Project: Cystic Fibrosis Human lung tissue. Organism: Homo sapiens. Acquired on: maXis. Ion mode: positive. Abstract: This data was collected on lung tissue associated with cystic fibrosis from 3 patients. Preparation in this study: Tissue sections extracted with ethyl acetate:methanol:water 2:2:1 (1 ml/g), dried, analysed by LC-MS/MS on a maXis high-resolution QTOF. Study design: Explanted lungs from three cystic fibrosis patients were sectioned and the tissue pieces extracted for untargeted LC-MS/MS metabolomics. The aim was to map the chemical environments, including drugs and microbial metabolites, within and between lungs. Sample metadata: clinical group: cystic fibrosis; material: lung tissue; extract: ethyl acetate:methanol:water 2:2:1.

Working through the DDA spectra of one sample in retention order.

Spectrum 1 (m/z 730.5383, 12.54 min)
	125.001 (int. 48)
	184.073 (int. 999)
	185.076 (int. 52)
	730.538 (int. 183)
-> Ion formula C40H77NO8P+; adduct and structure open.

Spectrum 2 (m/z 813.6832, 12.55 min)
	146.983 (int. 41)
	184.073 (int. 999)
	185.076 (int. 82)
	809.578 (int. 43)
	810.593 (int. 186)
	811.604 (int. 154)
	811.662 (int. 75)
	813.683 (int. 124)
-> C47H94N2O6P+; most likely C47H93N2O6P as [M+H]+. No structure assigned.

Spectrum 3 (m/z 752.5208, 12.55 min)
	109.101 (int. 41) (C8H13+)
	125.001 (int. 45)
	146.982 (int. 199)
	184.073 (int. 999)
	185.077 (int. 97)
	613.562 (int. 42)
	726.499 (int. 81)
	748.622 (int. 50)
	750.540 (int. 42)
	752.519 (int. 253) (C40H76NNaO8P+ precursor)
-> Ion formula C40H76NNaO8P+; adduct and structure open. Another ion of the same compound would help confirm this.

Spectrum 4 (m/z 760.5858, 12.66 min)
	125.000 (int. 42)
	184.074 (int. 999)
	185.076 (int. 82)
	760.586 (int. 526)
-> C42H83NO8P+; most likely C42H82NO8P as [M+H]+. No structure assigned.

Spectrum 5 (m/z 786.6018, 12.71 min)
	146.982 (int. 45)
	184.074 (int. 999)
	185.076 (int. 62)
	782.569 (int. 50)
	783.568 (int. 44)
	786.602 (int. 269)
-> Ion formula C44H85NO8P+; adduct and structure open. Class: Glycerophospholipids.

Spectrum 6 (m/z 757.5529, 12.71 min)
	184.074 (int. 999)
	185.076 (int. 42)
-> Unassigned.

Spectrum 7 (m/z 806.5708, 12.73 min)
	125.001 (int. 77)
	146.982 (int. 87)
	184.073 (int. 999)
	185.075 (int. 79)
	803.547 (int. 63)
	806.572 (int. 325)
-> C46H81NO8P+; most likely C46H80NO8P as [M+H]+. No structure assigned.

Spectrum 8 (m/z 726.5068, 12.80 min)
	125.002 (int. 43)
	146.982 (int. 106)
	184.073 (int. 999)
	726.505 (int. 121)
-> Ion formula C38H74NNaO8P+; adduct and structure open. Another ion of the same compound would help confirm this.

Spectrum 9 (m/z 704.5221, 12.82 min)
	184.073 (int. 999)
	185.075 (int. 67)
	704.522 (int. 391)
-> Fragments are those of a phosphatidylcholine. Mass fits PC 30:1, C38H74NO8P, as [M+H]+. Sum composition; the individual chains are not resolved.

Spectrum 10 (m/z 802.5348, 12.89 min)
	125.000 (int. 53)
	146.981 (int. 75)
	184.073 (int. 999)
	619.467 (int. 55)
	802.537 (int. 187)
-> Ion formula C44H78NNaO8P+; adduct and structure open.

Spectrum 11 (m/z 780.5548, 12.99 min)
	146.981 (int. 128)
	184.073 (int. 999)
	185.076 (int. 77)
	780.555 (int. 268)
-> C44H79NO8P+; most likely C44H78NO8P as [M+H]+. No structure assigned. Class: Glycerophospholipids.

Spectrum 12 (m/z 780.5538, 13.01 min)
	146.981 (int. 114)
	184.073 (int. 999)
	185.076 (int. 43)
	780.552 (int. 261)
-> C44H79NO8P+; most likely C44H78NO8P as [M+H]+. No structure assigned.

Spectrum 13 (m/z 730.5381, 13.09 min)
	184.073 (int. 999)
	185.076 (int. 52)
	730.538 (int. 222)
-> C40H77NO8P+; most likely C40H76NO8P as [M+H]+. No structure assigned.

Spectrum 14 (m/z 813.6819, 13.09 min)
	125.001 (int. 62)
	146.979 (int. 73)
	184.072 (int. 999)
	185.075 (int. 77)
	341.303 (int. 77) (C21H41O3+)
	627.531 (int. 224)
	628.532 (int. 70)
	809.579 (int. 76)
	810.595 (int. 134)
	811.600 (int. 111)
	811.658 (int. 79)
	813.683 (int. 119) (C47H94N2O6P+ precursor)
-> C47H94N2O6P+; most likely C47H93N2O6P as [M+H]+. No structure assigned.

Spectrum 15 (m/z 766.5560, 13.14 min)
	123.119 (int. 48)
	124.999 (int. 44)
	146.982 (int. 122)
	184.072 (int. 533)
	185.075 (int. 112)
	186.073 (int. 95)
	195.005 (int. 40) (C5H8O6P+)
	198.975 (int. 58)
	577.518 (int. 999) (C37H69O4+)
	578.521 (int. 375)
	579.526 (int. 52)
	625.509 (int. 55) (C37H69O7+)
	730.547 (int. 46)
	749.520 (int. 45)
	752.523 (int. 77)
	756.539 (int. 59)
	762.588 (int. 136)
	763.586 (int. 153)
-> Ion formula C40H81NO10P+; adduct and structure open.

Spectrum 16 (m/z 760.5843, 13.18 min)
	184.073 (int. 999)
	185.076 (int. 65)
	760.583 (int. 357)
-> Level 3: PC 34:1 | C42H82NO8P | [M+H]+. Only the total of carbons and double bonds is known.

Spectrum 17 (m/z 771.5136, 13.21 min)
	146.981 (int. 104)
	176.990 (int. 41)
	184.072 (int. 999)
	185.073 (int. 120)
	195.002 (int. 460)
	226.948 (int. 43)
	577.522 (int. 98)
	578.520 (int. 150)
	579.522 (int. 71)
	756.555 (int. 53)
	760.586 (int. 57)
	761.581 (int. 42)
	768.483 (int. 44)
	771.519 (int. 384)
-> Unassigned.

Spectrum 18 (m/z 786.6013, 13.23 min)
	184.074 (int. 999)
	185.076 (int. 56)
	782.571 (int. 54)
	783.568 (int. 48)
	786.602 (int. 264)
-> Ion formula C44H85NO8P+; adduct and structure open.

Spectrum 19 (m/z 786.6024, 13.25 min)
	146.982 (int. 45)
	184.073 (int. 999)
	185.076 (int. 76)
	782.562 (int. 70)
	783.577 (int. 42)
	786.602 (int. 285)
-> Ion formula C44H85NO8P+; adduct and structure open.

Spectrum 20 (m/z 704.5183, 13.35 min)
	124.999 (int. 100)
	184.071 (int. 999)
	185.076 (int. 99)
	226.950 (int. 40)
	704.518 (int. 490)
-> Level 3: PC 30:1 | C38H74NO8P | [M+H]+. Only the total of carbons and double bonds is known.

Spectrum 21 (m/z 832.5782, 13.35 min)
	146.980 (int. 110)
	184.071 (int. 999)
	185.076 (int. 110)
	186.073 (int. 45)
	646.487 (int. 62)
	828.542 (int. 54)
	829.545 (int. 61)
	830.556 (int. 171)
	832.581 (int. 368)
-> C48H83NO8P+; most likely C48H82NO8P as [M+H]+. No structure assigned. Class: Glycerophospholipids.

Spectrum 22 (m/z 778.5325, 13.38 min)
	124.999 (int. 72)
	146.980 (int. 307)
	184.071 (int. 999)
	387.288 (int. 42) (C25H39O3+)
	577.517 (int. 81) (C37H69O4+)
	595.470 (int. 73)
	599.496 (int. 82)
	603.525 (int. 44)
	604.548 (int. 55)
	778.529 (int. 261) (C44H77NO8P+ precursor)
-> Ion formula C44H77NO8P+; adduct and structure open.

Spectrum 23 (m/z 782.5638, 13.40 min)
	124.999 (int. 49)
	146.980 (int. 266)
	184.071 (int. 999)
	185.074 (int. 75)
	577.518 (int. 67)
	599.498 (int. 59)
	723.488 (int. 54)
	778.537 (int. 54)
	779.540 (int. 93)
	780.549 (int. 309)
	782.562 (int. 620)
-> [M+Na]+ of C42H82NO8P. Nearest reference: PC 34:1; the fit is partial.

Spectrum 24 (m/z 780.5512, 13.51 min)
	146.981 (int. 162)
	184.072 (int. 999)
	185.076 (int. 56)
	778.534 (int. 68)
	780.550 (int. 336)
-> C44H79NO8P+; most likely C44H78NO8P as [M+H]+. No structure assigned.

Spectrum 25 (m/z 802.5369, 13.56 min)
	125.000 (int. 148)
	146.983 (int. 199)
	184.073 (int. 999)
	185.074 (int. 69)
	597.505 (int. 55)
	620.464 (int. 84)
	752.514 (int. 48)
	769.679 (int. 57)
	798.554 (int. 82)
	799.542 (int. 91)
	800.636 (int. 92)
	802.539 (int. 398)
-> Ion formula C44H78NNaO8P+; adduct and structure open. Class: Glycerophospholipids. Another ion of the same compound would help confirm this.

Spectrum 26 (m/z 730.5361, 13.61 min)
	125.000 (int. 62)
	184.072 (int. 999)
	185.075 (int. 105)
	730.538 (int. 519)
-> Ion formula C40H77NO8P+; adduct and structure open. Class: Glycerophospholipids.

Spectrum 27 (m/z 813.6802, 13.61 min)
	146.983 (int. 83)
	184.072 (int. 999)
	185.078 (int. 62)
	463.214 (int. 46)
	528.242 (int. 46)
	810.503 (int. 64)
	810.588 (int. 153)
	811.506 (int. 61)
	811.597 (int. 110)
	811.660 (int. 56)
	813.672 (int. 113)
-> C47H94N2O6P+; most likely C47H93N2O6P as [M+H]+. No structure assigned. Class: Sphingolipids.

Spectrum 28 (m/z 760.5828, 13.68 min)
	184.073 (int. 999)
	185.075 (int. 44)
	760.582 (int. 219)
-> PC 34:1, C42H82NO8P, [M+H]+; phosphatidylcholine by its class-specific fragments. Sum composition; the individual chains are not resolved.

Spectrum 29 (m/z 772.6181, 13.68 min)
	95.089 (int. 76)
	124.997 (int. 77)
	146.979 (int. 116)
	184.071 (int. 999)
	185.074 (int. 67)
	195.000 (int. 256)
	226.948 (int. 67)
	385.269 (int. 137)
	386.283 (int. 71)
	390.272 (int. 115)
	498.895 (int. 54)
	577.514 (int. 63)
	603.535 (int. 55) (C39H71O4+)
	756.546 (int. 138)
	760.581 (int. 101)
	769.555 (int. 70)
	770.503 (int. 193)
	772.621 (int. 221) (C44H87NO7P+ precursor)
-> C44H87NO7P+; most likely C44H86NO7P as [M+H]+. No structure assigned. Class: Glycerophospholipids.
